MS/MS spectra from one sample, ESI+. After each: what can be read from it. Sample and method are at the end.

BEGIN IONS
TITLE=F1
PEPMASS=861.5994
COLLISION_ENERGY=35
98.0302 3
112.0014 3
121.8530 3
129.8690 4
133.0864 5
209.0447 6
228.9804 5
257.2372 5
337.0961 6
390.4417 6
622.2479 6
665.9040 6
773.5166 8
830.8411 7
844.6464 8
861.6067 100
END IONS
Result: No annotation. RT 4.1 min.

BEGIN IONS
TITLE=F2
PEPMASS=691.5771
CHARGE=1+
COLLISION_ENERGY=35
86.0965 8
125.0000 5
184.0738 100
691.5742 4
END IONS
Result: Lipid: SM 33:0;O2 (C38H79N2O6P, [M+H]+). RT 6.3 min.
Peaks: m/z 86.0965 C5H12N+ | m/z 125.0000 C2H6O4P+ | m/z 184.0738 C5H15NO4P+ | m/z 691.5742 precursor

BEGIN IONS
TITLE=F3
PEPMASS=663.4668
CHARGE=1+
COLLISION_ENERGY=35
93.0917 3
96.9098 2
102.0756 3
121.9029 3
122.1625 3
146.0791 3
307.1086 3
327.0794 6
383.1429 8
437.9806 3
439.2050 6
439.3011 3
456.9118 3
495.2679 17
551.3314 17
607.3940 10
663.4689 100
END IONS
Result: No confident match or formula. RT 4.9 min.

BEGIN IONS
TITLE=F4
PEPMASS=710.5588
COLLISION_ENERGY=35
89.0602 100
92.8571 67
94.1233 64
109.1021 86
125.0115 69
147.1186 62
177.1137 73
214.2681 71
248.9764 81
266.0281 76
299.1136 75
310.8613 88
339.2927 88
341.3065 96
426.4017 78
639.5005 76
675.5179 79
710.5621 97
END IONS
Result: No annotation. RT 4.3 min.

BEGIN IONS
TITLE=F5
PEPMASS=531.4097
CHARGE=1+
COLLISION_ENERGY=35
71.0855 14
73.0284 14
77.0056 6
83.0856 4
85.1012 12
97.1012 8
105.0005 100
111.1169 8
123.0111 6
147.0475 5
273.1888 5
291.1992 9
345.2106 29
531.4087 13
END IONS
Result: The ion is C30H59O5S+. Class: Carboxylic acids and derivatives. RT 5.7 min.
Peaks: m/z 71.0855 C5H11+ | m/z 73.0284 C3H5O2+ | m/z 77.0056 C2H5OS+ | m/z 85.1012 C6H13+ | m/z 97.1012 C7H13+ | m/z 105.0005 C3H5O2S+ | m/z 111.1169 C8H15+ | m/z 123.0111 C3H7O3S+ | m/z 147.0475 C6H11O2S+ | m/z 273.1888 C15H29O2S+ | m/z 291.1992 C15H31O3S+ | m/z 345.2106 C18H33O4S+ | m/z 531.4087 precursor

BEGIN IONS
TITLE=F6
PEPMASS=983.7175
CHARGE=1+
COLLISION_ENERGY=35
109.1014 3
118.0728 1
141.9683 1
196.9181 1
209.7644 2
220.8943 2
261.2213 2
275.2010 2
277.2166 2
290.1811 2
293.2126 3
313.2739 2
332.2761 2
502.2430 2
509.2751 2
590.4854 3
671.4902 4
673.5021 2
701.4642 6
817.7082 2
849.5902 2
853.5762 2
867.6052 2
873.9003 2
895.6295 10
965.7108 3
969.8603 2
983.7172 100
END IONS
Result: No confident match or formula. RT 5.7 min.

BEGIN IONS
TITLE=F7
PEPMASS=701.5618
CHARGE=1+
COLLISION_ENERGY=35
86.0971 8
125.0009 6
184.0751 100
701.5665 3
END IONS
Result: Lipid SM 34:2;O2 (C39H77N2O6P, [M+H]+); chains and positions are not fixed. RT 5.4 min.
Peaks: m/z 86.0971 C5H12N+ | m/z 184.0751 C12H10NO+ | m/z 701.5665 precursor

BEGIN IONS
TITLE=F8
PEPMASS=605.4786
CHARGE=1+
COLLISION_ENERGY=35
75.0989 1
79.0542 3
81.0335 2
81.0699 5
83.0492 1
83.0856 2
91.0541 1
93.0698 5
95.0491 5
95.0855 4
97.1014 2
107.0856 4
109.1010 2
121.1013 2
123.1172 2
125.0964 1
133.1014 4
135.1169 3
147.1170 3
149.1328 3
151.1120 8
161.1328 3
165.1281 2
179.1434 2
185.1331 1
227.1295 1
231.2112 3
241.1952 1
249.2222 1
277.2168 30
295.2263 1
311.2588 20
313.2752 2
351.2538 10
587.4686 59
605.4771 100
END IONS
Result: The ion is C37H65O6+. Class: Glycerolipids. RT 4.8 min.
Peaks: m/z 79.0542 C6H7+ | m/z 81.0699 C6H9+ | m/z 83.0856 C6H11+ | m/z 93.0698 C7H9+ | m/z 95.0491 C6H7O+ | m/z 95.0855 C7H11+ | m/z 107.0856 C8H11+ | m/z 133.1014 C10H13+ | m/z 147.1170 C11H15+ | m/z 149.1328 C11H17+ | m/z 151.1120 C10H15O+ | m/z 161.1328 C12H17+ | m/z 179.1434 C12H19O+ | m/z 231.2112 C17H27+ | m/z 277.2168 C18H29O2+ | m/z 311.2588 C19H35O3+ | m/z 351.2538 C21H35O4+ | m/z 587.4686 C37H63O5+ | m/z 605.4771 precursor

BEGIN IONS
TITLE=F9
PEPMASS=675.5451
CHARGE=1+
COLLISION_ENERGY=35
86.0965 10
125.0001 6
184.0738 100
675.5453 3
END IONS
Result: Ion C37H76N2O6P+, likely [M+H]+ of C37H75N2O6P; structure open. RT 5.3 min.
Peaks: m/z 86.0965 C5H12N+ | m/z 125.0001 C2H6O4P+ | m/z 184.0738 C5H15NO4P+ | m/z 675.5453 precursor

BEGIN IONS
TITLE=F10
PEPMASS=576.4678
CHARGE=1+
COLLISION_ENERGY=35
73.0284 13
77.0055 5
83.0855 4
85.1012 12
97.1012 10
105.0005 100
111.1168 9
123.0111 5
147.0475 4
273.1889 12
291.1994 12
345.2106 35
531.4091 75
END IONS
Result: Ion C32H66NO5S+, likely [M+NH4]+ of C32H62O5S; structure open. Class: Carboxylic acids and derivatives. RT 5.7 min.
Peaks: m/z 73.0284 C3H5O2+ | m/z 77.0055 C2H5OS+ | m/z 85.1012 C6H13+ | m/z 97.1012 C7H13+ | m/z 105.0005 C3H5O2S+ | m/z 111.1168 C8H15+ | m/z 123.0111 C3H7O3S+ | m/z 147.0475 C6H11O2S+ | m/z 273.1889 C15H29O2S+ | m/z 291.1994 C15H31O3S+ | m/z 531.4091 C30H59O5S+

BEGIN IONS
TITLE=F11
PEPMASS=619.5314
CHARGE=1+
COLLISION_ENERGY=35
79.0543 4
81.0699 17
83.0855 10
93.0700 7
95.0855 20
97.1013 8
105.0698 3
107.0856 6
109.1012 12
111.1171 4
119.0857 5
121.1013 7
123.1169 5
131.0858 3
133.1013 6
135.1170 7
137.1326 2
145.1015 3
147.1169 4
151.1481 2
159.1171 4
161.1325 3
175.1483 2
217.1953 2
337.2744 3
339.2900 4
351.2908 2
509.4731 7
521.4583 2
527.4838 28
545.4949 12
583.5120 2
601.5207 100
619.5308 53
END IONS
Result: The ion is C39H71O5+. RT 6.3 min.
Peaks: m/z 81.0699 C6H9+ | m/z 83.0855 C6H11+ | m/z 93.0700 C7H9+ | m/z 95.0855 C7H11+ | m/z 97.1013 C7H13+ | m/z 107.0856 C8H11+ | m/z 109.1012 C8H13+ | m/z 119.0857 C9H11+ | m/z 123.1169 C9H15+ | m/z 133.1013 C10H13+ | m/z 159.1171 C12H15+ | m/z 339.2900 C21H39O3+ | m/z 509.4731 C36H61O+ | m/z 527.4838 C36H63O2+ | m/z 545.4949 C36H65O3+ | m/z 601.5207 C39H69O4+ | m/z 619.5308 precursor

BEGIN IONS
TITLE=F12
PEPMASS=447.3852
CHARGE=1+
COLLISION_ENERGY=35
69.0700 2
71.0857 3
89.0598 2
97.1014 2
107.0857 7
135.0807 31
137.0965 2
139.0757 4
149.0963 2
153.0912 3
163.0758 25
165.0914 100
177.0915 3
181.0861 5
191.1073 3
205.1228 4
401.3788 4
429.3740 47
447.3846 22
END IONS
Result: The ion is C29H51O3+. RT 6.3 min.
Peaks: m/z 107.0857 C8H11+ | m/z 135.0807 C9H11O+ | m/z 139.0757 C8H11O2+ | m/z 163.0758 C10H11O2+ | m/z 165.0914 C10H13O2+ | m/z 181.0861 C10H13O3+ | m/z 205.1228 C13H17O2+ | m/z 429.3740 C29H49O2+ | m/z 447.3846 precursor

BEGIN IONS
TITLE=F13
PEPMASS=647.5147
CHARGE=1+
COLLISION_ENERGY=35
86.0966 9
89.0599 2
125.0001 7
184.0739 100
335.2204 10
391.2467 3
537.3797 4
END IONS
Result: Ion C35H72N2O6P+, likely [M+H]+ of C35H71N2O6P; structure open. RT 4.2 min.
Peaks: m/z 86.0966 C5H12N+ | m/z 125.0001 C2H6O4P+ | m/z 184.0739 C5H15NO4P+

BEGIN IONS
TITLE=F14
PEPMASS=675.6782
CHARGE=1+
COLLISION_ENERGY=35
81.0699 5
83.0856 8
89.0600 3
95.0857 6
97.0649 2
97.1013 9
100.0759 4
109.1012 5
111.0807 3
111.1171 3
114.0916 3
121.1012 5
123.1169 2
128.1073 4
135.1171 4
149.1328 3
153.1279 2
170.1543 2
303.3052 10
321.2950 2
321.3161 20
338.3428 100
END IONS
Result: The ion is C44H87N2O2+. RT 4.5 min.
Peaks: m/z 81.0699 C6H9+ | m/z 83.0856 C6H11+ | m/z 95.0857 C7H11+ | m/z 97.1013 C7H13+ | m/z 109.1012 C8H13+ | m/z 128.1073 C7H14NO+ | m/z 303.3052 C22H39+ | m/z 321.3161 C22H41O+ | m/z 338.3428 C22H44NO+

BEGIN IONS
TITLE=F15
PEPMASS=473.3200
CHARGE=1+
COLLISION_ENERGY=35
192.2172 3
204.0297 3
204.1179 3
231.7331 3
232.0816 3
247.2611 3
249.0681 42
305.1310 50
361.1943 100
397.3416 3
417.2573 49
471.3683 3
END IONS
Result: Ion C29H46O3P+, likely [M+H]+ of C29H45O3P; structure open. Class: Benzene and substituted derivatives. RT 4.0 min.
Peaks: m/z 249.0681 C13H14O3P+ | m/z 305.1310 C17H22O3P+ | m/z 361.1943 C21H30O3P+ | m/z 417.2573 C25H38O3P+
Candidates for C29H45O3P [M+H]+, with the chance of each: CC(C)(C)c1ccc(OP(C)(=O)Oc2ccc(C(C)(C)C)cc2C(C)(C)C)c(C(C)(C)C)c1 25% | bis(2,4-ditert-butylphenyl) methyl phosphite, COP(Oc1ccc(C(C)(C)C)cc1C(C)(C)C)Oc1ccc(C(C)(C)C)cc1C(C)(C)C 14% | Cc1cc(C(C)(C)C)c(OP(O)Oc2ccc(C(C)(C)C)cc2C(C)(C)C)c(C(C)(C)C)c1 11% | something else 50%

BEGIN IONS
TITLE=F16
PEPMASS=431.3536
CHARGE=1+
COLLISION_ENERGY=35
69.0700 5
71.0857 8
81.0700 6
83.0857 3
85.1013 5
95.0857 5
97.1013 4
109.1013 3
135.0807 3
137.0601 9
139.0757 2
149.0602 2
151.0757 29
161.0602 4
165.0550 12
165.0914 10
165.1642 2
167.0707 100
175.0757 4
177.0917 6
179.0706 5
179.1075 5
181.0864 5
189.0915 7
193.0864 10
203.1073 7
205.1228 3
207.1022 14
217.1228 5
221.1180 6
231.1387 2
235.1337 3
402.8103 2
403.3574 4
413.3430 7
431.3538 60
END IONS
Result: The ion is C28H47O3+. Class: Prenol lipids. RT 5.6 min.
Peaks: m/z 69.0700 C5H9+ | m/z 71.0857 C5H11+ | m/z 81.0700 C6H9+ | m/z 85.1013 C6H13+ | m/z 95.0857 C7H11+ | m/z 97.1013 C7H13+ | m/z 137.0601 C8H9O2+ | m/z 151.0757 C9H11O2+ | m/z 161.0602 C10H9O2+ | m/z 165.0550 C9H9O3+ | m/z 165.0914 C10H13O2+ | m/z 167.0707 C9H11O3+ | m/z 177.0917 C11H13O2+ | m/z 179.0706 C10H11O3+ | m/z 179.1075 C11H15O2+ | m/z 181.0864 C10H13O3+ | m/z 189.0915 C12H13O2+ | m/z 193.0864 C11H13O3+ | m/z 203.1073 C13H15O2+ | m/z 207.1022 C12H15O3+ | m/z 217.1228 C14H17O2+ | m/z 221.1180 C13H17O3+ | m/z 413.3430 C28H45O2+ | m/z 431.3538 precursor

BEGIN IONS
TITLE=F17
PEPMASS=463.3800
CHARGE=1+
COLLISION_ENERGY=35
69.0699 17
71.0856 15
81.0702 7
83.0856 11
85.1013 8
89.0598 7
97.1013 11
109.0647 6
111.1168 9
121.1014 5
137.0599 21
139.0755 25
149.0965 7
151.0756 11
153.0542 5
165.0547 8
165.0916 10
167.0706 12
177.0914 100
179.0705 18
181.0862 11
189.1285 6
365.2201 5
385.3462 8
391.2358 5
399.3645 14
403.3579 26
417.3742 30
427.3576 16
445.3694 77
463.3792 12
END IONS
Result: The ion is C29H51O4+. RT 5.0 min.
Peaks: m/z 69.0699 C5H9+ | m/z 71.0856 C5H11+ | m/z 81.0702 C6H9+ | m/z 83.0856 C6H11+ | m/z 85.1013 C6H13+ | m/z 97.1013 C7H13+ | m/z 109.0647 C7H9O+ | m/z 111.1168 C8H15+ | m/z 137.0599 C8H9O2+ | m/z 139.0755 C8H11O2+ | m/z 149.0965 C10H13O+ | m/z 151.0756 C9H11O2+ | m/z 153.0542 C8H9O3+ | m/z 165.0547 C9H9O3+ | m/z 165.0916 C10H13O2+ | m/z 167.0706 C9H11O3+ | m/z 177.0914 C11H13O2+ | m/z 179.0705 C10H11O3+ | m/z 181.0862 C10H13O3+ | m/z 189.1285 C13H17O+ | m/z 385.3462 C27H45O+ | m/z 403.3579 C27H47O2+ | m/z 417.3742 C28H49O2+ | m/z 427.3576 C29H47O2+ | m/z 445.3694 C29H49O3+ | m/z 463.3792 precursor

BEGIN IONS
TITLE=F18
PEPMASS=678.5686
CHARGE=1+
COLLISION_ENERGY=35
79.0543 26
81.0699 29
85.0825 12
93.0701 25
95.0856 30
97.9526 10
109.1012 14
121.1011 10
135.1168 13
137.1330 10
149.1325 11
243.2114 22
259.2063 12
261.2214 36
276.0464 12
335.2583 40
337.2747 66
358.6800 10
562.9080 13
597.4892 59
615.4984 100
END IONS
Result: Ion C41H76NO6+, likely [M+NH4]+ of C41H72O6; structure open. Class: Glycerolipids. RT 4.7 min.
Peaks: m/z 79.0543 C6H7+ | m/z 81.0699 C6H9+ | m/z 93.0701 C7H9+ | m/z 95.0856 C7H11+ | m/z 109.1012 C8H13+ | m/z 137.1330 C10H17+ | m/z 149.1325 C11H17+ | m/z 243.2114 C18H27+ | m/z 259.2063 C18H27O+ | m/z 261.2214 C18H29O+ | m/z 335.2583 C21H35O3+ | m/z 337.2747 C21H37O3+ | m/z 597.4892 C39H65O4+ | m/z 615.4984 C39H67O5+

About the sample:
Species: Homo sapiens
MS platform: Obitrap ID-X Tribrid
Run details: decomposition stage: Fresh; time: 2-10 days (fresh, pre-placement); clinical group: deceased body donor; method: reversed-phase C18, positive ESI, lipidomics; material: tibial bone
Study: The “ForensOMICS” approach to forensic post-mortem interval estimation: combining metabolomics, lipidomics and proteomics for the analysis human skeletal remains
